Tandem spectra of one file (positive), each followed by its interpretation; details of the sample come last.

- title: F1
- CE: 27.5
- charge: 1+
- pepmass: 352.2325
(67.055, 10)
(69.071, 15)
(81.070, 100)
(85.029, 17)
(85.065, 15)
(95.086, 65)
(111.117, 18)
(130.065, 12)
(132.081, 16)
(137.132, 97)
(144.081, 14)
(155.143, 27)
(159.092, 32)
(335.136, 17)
Ion C16H34NO7+, likely [M+NH4]+ of C16H30O7; structure open. (p = 0.95).
Peak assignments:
m/z 67.055 C5H7+
m/z 69.071 C5H9+
m/z 81.070 C6H9+
m/z 85.029 C4H5O2+
m/z 85.065 C5H9O+
m/z 95.086 C7H11+
m/z 111.117 C8H15+
m/z 137.132 C10H17+
m/z 155.143 C10H19O+

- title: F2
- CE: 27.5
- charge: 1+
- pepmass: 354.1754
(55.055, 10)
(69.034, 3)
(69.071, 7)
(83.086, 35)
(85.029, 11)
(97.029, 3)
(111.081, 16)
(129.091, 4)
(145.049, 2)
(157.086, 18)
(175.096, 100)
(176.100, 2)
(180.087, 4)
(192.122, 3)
Ion C14H28NO9+, likely [M+NH4]+ of C14H24O9; structure open. (p = 1.00).
Peak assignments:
m/z 55.055 C4H7+
m/z 69.071 C5H9+
m/z 83.086 C6H11+
m/z 85.029 C4H5O2+
m/z 111.081 C7H11O+
m/z 129.091 C7H13O2+
m/z 157.086 C8H13O3+
m/z 175.096 C8H15O4+
m/z 180.087 C6H14NO5+
Chance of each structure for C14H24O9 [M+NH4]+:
O=C(O)CCCCCCC(=O)OC1OC(CO)C(O)C(O)C1O (in silico), p=20%
something else, p=80%

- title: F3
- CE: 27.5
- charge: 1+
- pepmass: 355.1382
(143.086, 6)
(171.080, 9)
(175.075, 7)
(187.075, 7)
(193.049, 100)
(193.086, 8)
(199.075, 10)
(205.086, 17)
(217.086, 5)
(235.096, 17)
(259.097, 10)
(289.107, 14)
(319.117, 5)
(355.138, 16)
Ion C17H23O8+, likely [M+H]+ of C17H22O8; structure open. (p = 0.91).
Peak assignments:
m/z 143.086 C11H11+
m/z 171.080 C12H11O+
m/z 175.075 C11H11O2+
m/z 187.075 C12H11O2+
m/z 193.049 C10H9O4+
m/z 193.086 C11H13O3+
m/z 205.086 C12H13O3+
m/z 217.086 C13H13O3+
m/z 235.096 C13H15O4+
m/z 259.097 C15H15O4+ (loss of C2H8O4)
m/z 289.107 C16H17O5+ (loss of CH6O3)
m/z 319.117 C17H19O6+ (loss of 2 H2O)
m/z 355.138 C17H23O8+ (precursor)

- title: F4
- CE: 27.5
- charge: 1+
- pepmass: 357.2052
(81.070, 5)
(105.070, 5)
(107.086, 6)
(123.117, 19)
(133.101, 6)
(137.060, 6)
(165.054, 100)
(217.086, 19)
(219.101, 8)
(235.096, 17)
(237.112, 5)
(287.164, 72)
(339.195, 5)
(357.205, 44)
Composition C22H29O4+; not identified further. (p = 0.99).
Peak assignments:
m/z 81.070 C6H9+
m/z 105.070 C8H9+
m/z 107.086 C8H11+
m/z 123.117 C9H15+
m/z 133.101 C10H13+
m/z 137.060 C8H9O2+
m/z 165.054 C9H9O3+
m/z 217.086 C13H13O3+
m/z 219.101 C13H15O3+
m/z 235.096 C13H15O4+
m/z 237.112 C13H17O4+
m/z 287.164 C18H23O3+ (loss of C4H6O)
m/z 339.195 C22H27O3+ (loss of H2O)
m/z 357.205 C22H29O4+ (precursor)

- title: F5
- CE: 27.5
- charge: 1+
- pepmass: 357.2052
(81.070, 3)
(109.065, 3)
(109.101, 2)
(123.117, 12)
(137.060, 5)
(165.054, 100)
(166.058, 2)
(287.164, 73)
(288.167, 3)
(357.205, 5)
Composition C22H29O4+; not identified further. (p = 0.99).
Peak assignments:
m/z 123.117 C9H15+
m/z 137.060 C8H9O2+
m/z 165.054 C9H9O3+
m/z 287.164 C18H23O3+ (loss of C4H6O)
m/z 357.205 C22H29O4+ (precursor)

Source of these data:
Source given for the study: Hypericum longistylum
Mass spectrometer: Q Exactive
Study: Reference metabolome of Hypericum longistylum, several tissues, redundant spectra removed
